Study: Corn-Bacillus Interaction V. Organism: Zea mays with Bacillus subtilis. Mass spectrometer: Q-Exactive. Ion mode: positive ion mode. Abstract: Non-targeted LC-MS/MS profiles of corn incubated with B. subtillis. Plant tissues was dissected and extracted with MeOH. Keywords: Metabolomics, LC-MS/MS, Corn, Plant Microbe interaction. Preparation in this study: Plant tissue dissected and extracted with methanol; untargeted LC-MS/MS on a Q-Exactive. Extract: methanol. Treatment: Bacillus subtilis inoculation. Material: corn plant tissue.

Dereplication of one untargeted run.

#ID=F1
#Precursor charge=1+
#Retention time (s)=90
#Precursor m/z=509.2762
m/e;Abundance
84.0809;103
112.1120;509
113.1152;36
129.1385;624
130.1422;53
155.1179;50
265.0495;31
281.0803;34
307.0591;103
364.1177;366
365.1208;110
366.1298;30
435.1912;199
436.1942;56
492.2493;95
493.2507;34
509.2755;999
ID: C28H37N4O5+; most likely C28H36N4O5 as [M+H]+. No structure assigned. Estimated probability 0.97.
Annotated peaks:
84.0809 C5H10N+
112.1120 C7H14N+
129.1385 C7H17N2+
155.1179 C8H15N2O+
265.0495 C16H9O4+
281.0803 C17H13O4+
364.1177 C21H18NO5+ (C7H19N3 lost)
435.1912 C25H27N2O5+ (C3H10N2 lost)
492.2493 C28H34N3O5+ (NH3 lost)
509.2755 precursor

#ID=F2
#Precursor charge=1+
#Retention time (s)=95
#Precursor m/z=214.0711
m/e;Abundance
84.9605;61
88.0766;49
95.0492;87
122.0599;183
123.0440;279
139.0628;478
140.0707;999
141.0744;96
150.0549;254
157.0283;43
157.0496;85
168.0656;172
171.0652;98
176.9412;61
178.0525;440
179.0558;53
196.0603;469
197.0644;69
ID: C9H12NO5+; most likely C9H11NO5 as [M+H]+. No structure assigned. Estimated probability 0.98.
Annotated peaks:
95.0492 C6H7O+ (C3H5NO4 lost)
122.0599 C7H8NO+ (C2H4O4 lost)
123.0440 C7H7O2+ (C2H5NO3 lost)
139.0628 C7H9NO2+•
140.0707 C7H10NO2+ (C2H2O3 lost)
150.0549 C8H8NO2+ (CH2O2 + H2O lost)
157.0496 C7H9O4+ (C2H3NO lost)
168.0656 C8H10NO3+ (CH2O2 lost)
171.0652 C8H11O4+ (HNCO lost)
196.0603 C9H10NO4+ (H2O lost)

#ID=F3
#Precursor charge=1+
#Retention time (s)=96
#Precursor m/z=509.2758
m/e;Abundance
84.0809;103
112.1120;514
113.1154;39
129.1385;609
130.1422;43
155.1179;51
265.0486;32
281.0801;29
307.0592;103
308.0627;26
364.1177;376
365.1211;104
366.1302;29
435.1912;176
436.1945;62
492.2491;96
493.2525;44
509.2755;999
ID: C28H37N4O5+; most likely C28H36N4O5 as [M+H]+. No structure assigned. Estimated probability 0.97.
Annotated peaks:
84.0809 C5H10N+
112.1120 C7H14N+
129.1385 C7H17N2+
155.1179 C8H15N2O+
281.0801 C17H13O4+
364.1177 C21H18NO5+ (C7H19N3 lost)
435.1912 C25H27N2O5+ (C3H10N2 lost)
492.2491 C28H34N3O5+ (NH3 lost)
509.2755 precursor

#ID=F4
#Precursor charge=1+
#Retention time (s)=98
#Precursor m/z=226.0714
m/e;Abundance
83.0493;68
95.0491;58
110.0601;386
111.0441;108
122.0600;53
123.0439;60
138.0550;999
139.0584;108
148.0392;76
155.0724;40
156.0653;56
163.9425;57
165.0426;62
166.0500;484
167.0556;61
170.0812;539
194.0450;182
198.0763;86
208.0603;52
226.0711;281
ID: C10H12NO5+; most likely C10H11NO5 as [M+H]+. No structure assigned. Estimated probability 0.95.
Annotated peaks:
83.0493 C5H7O+ (C5H5NO4 lost)
95.0491 C6H7O+ (C4H5NO4 lost)
110.0601 C6H8NO+ (C4H4O4 lost)
111.0441 C6H7O2+ (C4H5NO3 lost)
122.0600 C7H8NO+ (C3H4O4 lost)
123.0439 C7H7O2+ (C3H5NO3 lost)
138.0550 C7H8NO2+ (C3H4O3 lost)
148.0392 C8H6NO2+ (C2H6O3 lost)
156.0653 C7H10NO3+ (C3H2O2 lost)
166.0500 C8H8NO3+ (C2H4O2 lost)
170.0812 C8H12NO3+ (C2O2 lost)
194.0450 C9H8NO4+ (CH4O lost)
198.0763 C9H12NO4+ (CO lost)
208.0603 C10H10NO4+ (H2O lost)
226.0711 precursor

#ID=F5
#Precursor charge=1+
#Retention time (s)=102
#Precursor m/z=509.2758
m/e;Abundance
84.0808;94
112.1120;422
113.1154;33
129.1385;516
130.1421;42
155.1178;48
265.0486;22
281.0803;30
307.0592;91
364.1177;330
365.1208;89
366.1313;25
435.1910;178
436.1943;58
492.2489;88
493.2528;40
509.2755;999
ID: C28H37N4O5+; most likely C28H36N4O5 as [M+H]+. No structure assigned. Estimated probability 0.97.
Annotated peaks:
84.0808 C5H10N+
112.1120 C7H14N+
129.1385 C7H17N2+
155.1178 C8H15N2O+
281.0803 C17H13O4+
364.1177 C21H18NO5+ (C7H19N3 lost)
435.1910 C25H27N2O5+ (C3H10N2 lost)
492.2489 C28H34N3O5+ (NH3 lost)
509.2755 precursor

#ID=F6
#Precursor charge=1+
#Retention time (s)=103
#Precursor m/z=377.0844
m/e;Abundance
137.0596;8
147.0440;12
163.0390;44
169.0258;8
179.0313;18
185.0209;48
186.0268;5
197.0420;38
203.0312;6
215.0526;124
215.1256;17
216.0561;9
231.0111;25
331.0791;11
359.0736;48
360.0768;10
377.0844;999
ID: [M+Na]+ of Chlorogenic Acid (C16H18O9); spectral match. O=C(C=Cc1ccc(O)c(O)c1)OC1CC(O)(C(=O)O)CC(O)C1O Could also be Cryptochlorogenic acid (O=C(C=Cc1ccc(O)c(O)c1)OC1C(O)CC(O)(C(=O)O)CC1O).
Annotated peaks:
163.0390 C9H7O3+
179.0313 C7H8NaO4+ (C9H10O5 lost)
185.0209 C9H6NaO3+ (C7H12O6 lost)
197.0420 C7H10NaO5+ (C9H8O4 lost)
215.0526 C7H12NaO6+ (C9H6O3 lost)
359.0736 C16H16NaO8+ (H2O lost)
377.0844 precursor

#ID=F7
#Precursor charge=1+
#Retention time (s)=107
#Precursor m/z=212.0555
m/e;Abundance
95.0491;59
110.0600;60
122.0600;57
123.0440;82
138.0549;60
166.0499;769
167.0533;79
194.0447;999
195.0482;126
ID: Composition C9H10NO5+; not identified further. Estimated probability 1.00.
Annotated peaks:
95.0491 C6H7O+ (C3H3NO4 lost)
110.0600 C6H8NO+ (C3H2O4 lost)
122.0600 C7H8NO+ (C2H2O4 lost)
123.0440 C7H7O2+ (C2H3NO3 lost)
138.0549 C7H8NO2+ (C2H2O3 lost)
166.0499 C8H8NO3+ (CH2O2 lost)
194.0447 C9H8NO4+ (H2O lost)

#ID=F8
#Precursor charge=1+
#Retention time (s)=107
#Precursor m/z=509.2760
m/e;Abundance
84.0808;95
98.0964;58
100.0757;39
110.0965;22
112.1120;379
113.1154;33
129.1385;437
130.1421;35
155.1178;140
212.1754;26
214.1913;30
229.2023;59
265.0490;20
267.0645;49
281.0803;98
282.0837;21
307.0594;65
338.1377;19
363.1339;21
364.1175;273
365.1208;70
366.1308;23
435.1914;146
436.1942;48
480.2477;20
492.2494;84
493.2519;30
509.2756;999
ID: C28H37N4O5+; most likely C28H36N4O5 as [M+H]+. No structure assigned. Estimated probability 0.95.
Annotated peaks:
84.0808 C5H10N+
98.0964 C6H12N+
100.0757 C5H10NO+
110.0965 C7H12N+
112.1120 C7H14N+
129.1385 C7H17N2+
155.1178 C8H15N2O+
212.1754 C11H22N3O+
214.1913 C11H24N3O+
229.2023 C11H25N4O+
265.0490 C16H9O4+
267.0645 C16H11O4+
281.0803 C17H13O4+
307.0594 C18H11O5+
363.1339 C21H19N2O4+ (C7H18N2O lost)
364.1175 C21H18NO5+ (C7H19N3 lost)
435.1914 C25H27N2O5+ (C3H10N2 lost)
480.2477 C27H34N3O5+ (CH3N lost)
492.2494 C28H34N3O5+ (NH3 lost)
509.2756 precursor

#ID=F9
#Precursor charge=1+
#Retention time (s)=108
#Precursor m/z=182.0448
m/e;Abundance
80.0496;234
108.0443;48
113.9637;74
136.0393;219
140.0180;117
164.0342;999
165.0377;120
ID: C8H7NO4, [M+H]+: DIBOA or an isomer (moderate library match). O=C1C(O)Oc2ccccc2N1O.
Annotated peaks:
80.0496 C5H6N+ (C3H2O4 lost)
108.0443 C6H6NO+ (C2H2O3 lost)
136.0393 C7H6NO2+ (CH2O2 lost)
164.0342 C8H6NO3+ (H2O lost)

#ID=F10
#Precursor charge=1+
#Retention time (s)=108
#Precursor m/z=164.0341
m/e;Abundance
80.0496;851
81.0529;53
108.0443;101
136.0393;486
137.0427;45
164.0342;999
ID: Composition C8H6NO3+; not identified further. Estimated probability 1.00.
Structure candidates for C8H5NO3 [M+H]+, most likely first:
0.15 O=c1[nH]c2ccccc2oc1=O
0.04 O=C1Oc2ccccc2C1=NO (in silico)
0.81 something else
Annotated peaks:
80.0496 C5H6N+ (C3O3 lost)
108.0443 C6H6NO+ (C2O2 lost)
136.0393 C7H6NO2+ (CO lost)
164.0342 precursor

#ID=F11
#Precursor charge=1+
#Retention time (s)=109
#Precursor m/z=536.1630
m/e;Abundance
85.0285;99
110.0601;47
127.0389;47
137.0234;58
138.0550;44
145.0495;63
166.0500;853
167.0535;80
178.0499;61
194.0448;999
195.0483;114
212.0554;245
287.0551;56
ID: C21H30NO15+; most likely C21H29NO15 as [M+H]+. No structure assigned. Estimated probability 0.98.
Structure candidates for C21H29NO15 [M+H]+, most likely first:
0.14 DIBOA dihexose, COc1ccc2c(c1)OC(OC1OC(CO)C(O)C(OC3OC(CO)C(O)C(O)C3O)C1O)C(=O)N2O
0.04 COc1ccc2c(c1)OC(OC1OC(CO)C(OC3OC(CO)C(O)C(O)C3O)C(O)C1O)C(=O)N2O (in silico)
0.82 something else
Annotated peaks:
85.0285 C4H5O2+
110.0601 C6H8NO+
127.0389 C6H7O3+
137.0234 C7H5O3+
138.0550 C7H8NO2+
145.0495 C6H9O4+
166.0500 C8H8NO3+
178.0499 C9H8NO3+
194.0448 C9H8NO4+
212.0554 C9H10NO5+
287.0551 C15H11O6+

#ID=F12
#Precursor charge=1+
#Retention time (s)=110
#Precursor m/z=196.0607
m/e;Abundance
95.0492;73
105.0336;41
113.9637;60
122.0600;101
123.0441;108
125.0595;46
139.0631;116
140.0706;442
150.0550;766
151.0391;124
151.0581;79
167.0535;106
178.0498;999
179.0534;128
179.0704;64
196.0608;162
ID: Composition C9H10NO4+; not identified further. Estimated probability 0.98.
Annotated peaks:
95.0492 C6H7O+ (C3H3NO3 lost)
105.0336 C7H5O+ (C2H5NO3 lost)
122.0600 C7H8NO+ (C2H2O3 lost)
123.0441 C7H7O2+ (C2H3NO2 lost)
125.0595 C7H9O2+ (C2HNO2 lost)
139.0631 C7H9NO2+•
140.0706 C7H10NO2+ (C2O2 lost)
150.0550 C8H8NO2+ (CH2O2 lost)
151.0391 C8H7O3+ (CH3NO lost)
178.0498 C9H8NO3+ (H2O lost)
196.0608 precursor

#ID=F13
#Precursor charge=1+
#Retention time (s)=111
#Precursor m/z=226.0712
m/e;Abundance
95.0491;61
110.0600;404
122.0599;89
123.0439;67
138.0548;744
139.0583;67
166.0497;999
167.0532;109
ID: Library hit: HDMBOA; C10H11NO5; [M+H]+; COc1ccc2c(c1)OC(O)C(=O)N2OC.
Annotated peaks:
110.0600 C6H8NO+ (C4H4O4 lost)
122.0599 C7H8NO+ (C3H4O4 lost)
138.0548 C7H8NO2+ (C3H4O3 lost)
166.0497 C8H8NO3+ (C2H4O2 lost)

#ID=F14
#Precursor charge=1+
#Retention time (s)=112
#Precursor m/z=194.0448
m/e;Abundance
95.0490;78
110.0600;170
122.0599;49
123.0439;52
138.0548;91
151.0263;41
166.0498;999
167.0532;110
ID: Composition C9H8NO4+; not identified further. May be an in-source fragment. Estimated probability 1.00.
Annotated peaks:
95.0490 C6H7O+ (C3HNO3 lost)
110.0600 C6H8NO+ (C3O3 lost)
122.0599 C7H8NO+ (C2O3 lost)
123.0439 C7H7O2+ (C2HNO2 lost)
138.0548 C7H8NO2+ (C2O2 lost)
166.0498 C8H8NO3+ (CO lost)

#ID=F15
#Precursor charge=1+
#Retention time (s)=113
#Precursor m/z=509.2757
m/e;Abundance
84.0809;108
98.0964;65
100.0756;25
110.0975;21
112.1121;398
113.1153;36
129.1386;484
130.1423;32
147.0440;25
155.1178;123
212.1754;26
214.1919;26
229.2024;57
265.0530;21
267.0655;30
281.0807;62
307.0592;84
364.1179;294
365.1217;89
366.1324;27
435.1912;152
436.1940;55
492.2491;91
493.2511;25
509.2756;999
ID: C28H37N4O5+; most likely C28H36N4O5 as [M+H]+. No structure assigned. Estimated probability 0.96.
Annotated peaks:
84.0809 C5H10N+
98.0964 C6H12N+
100.0756 C5H10NO+
112.1121 C7H14N+
129.1386 C7H17N2+
147.0440 C9H7O2+
155.1178 C8H15N2O+
212.1754 C11H22N3O+
214.1919 C11H24N3O+
229.2024 C11H25N4O+
267.0655 C16H11O4+
281.0807 C17H13O4+
364.1179 C21H18NO5+ (C7H19N3 lost)
435.1912 C25H27N2O5+ (C3H10N2 lost)
492.2491 C28H34N3O5+ (NH3 lost)
509.2756 precursor

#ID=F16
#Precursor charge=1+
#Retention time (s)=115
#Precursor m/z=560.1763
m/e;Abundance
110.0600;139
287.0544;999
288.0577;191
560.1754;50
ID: Level 4: C27H30NO12+.
Annotated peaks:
287.0544 C15H11O6+
560.1754 precursor

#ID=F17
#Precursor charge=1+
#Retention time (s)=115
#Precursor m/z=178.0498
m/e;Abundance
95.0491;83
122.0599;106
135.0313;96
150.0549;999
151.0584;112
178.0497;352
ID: Composition C9H8NO3+; not identified further. Estimated probability 1.00.
Annotated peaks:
95.0491 C6H7O+ (C3HNO2 lost)
122.0599 C7H8NO+ (C2O2 lost)
150.0549 C8H8NO2+ (CO lost)
178.0497 precursor

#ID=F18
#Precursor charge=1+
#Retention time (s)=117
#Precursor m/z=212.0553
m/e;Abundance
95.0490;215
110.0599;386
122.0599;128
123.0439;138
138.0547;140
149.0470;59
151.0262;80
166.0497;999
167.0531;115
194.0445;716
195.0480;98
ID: Composition C9H10NO5+; not identified further. Estimated probability 1.00.
Annotated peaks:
95.0490 C6H7O+ (C3H3NO4 lost)
110.0599 C6H8NO+ (C3H2O4 lost)
122.0599 C7H8NO+ (C2H2O4 lost)
123.0439 C7H7O2+ (C2H3NO3 lost)
138.0547 C7H8NO2+ (C2H2O3 lost)
166.0497 C8H8NO3+ (CH2O2 lost)
194.0445 C9H8NO4+ (H2O lost)

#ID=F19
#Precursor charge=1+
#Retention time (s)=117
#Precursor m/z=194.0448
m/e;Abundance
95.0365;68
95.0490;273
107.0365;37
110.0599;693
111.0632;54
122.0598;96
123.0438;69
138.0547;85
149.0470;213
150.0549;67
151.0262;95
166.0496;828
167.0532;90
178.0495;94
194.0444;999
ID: Composition C9H8NO4+; not identified further. Estimated probability 1.00.
Annotated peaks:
95.0490 C6H7O+ (C3HNO3 lost)
110.0599 C6H8NO+ (C3O3 lost)
122.0598 C7H8NO+ (C2O3 lost)
123.0438 C7H7O2+ (C2HNO2 lost)
138.0547 C7H8NO2+ (C2O2 lost)
149.0470 C8H7NO2+•
150.0549 C8H8NO2+ (CO2 lost)
151.0262 C7H5NO3+•
166.0496 C8H8NO3+ (CO lost)
194.0444 precursor

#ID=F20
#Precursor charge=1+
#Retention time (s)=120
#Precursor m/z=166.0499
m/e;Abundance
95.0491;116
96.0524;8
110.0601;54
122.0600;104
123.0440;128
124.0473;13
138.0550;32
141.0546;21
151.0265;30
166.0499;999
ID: Level 3: C8H7NO3 | [M+H]+ | Coixol or isomer | COc1ccc2[nH]c(=O)oc2c1 May be an in-source fragment of F18.
Annotated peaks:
95.0491 C6H7O+ (C2HNO2 lost)
110.0601 C6H8NO+ (C2O2 lost)
122.0600 C7H8NO+ (CO2 lost)
123.0440 C7H7O2+ (HNCO lost)
138.0550 C7H8NO2+ (CO lost)
151.0265 C7H5NO3+•
166.0499 precursor

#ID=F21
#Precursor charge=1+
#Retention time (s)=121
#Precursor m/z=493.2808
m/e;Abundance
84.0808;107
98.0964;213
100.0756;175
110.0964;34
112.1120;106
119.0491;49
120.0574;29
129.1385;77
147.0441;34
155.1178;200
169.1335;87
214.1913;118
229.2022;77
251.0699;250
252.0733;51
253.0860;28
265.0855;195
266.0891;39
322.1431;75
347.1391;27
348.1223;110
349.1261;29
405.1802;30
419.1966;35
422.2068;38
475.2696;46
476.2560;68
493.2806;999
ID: C28H37N4O4+; most likely C28H36N4O4 as [M+H]+. No structure assigned. Estimated probability 0.99.
Structure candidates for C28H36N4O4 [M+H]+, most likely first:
0.28 O=C1C2c3cc(ccc3OC2c2ccc(O)cc2)C2CC(O)=NCCCN1CCCCNCCCN2
0.17 O=C1CC2NCCCNCCCCN(CCCN1)C(=O)C=Cc1ccc(O)c(c1)Oc1ccc2cc1
0.05 O=C1CC2NCCCCNCCCN(CCCN1)C(=O)C1c3cc2ccc3OC1c1ccc(O)cc1
0.04 O=C1CC2NCCCNCCCCN(CCCN1)C(=O)C1c3c(cccc32)OC1c1ccc(O)cc1
0.46 something else
Annotated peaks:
84.0808 C5H10N+
98.0964 C6H12N+
100.0756 C5H10NO+
110.0964 C7H12N+
112.1120 C7H14N+
119.0491 C8H7O+
120.0574 C8H8O+•
129.1385 C7H17N2+
147.0441 C9H7O2+
155.1178 C8H15N2O+
169.1335 C9H17N2O+
214.1913 C11H24N3O+
229.2022 C11H25N4O+
251.0699 C16H11O3+
253.0860 C16H13O3+
265.0855 C17H13O3+
322.1431 C20H20NO3+ (C8H17N3O lost)
347.1391 C21H19N2O3+ (C7H18N2O lost)
348.1223 C21H18NO4+ (C7H19N3 lost)
405.1802 C24H25N2O4+ (C4H12N2 lost)
419.1966 C25H27N2O4+ (C3H10N2 lost)
422.2068 C24H28N3O4+ (C4H9N lost)
475.2696 C28H35N4O3+ (H2O lost)
476.2560 C28H34N3O4+ (NH3 lost)
493.2806 precursor

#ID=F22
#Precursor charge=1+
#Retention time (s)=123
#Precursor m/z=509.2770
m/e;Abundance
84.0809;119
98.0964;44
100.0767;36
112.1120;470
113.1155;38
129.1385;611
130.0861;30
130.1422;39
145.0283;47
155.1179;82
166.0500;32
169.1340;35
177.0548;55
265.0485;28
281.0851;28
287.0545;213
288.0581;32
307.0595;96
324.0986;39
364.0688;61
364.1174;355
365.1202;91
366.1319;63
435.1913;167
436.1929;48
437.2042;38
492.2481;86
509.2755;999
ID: C28H37N4O5+; most likely C28H36N4O5 as [M+H]+. No structure assigned. Estimated probability 0.94.
Annotated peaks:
84.0809 C5H10N+
98.0964 C6H12N+
100.0767 C5H10NO+
112.1120 C7H14N+
129.1385 C7H17N2+
130.0861 C6H12NO2+
145.0283 C9H5O2+
155.1179 C8H15N2O+
166.0500 C8H8NO3+
169.1340 C9H17N2O+
177.0548 C10H9O3+
287.0545 C13H9N3O5+•
307.0595 C18H11O5+
324.0986 C17H14N3O4+ (C11H23NO lost)
364.1174 C21H18NO5+ (C7H19N3 lost)
366.1319 C19H18N4O4+•
435.1913 C25H27N2O5+ (C3H10N2 lost)
492.2481 C28H34N3O5+ (NH3 lost)
509.2755 precursor
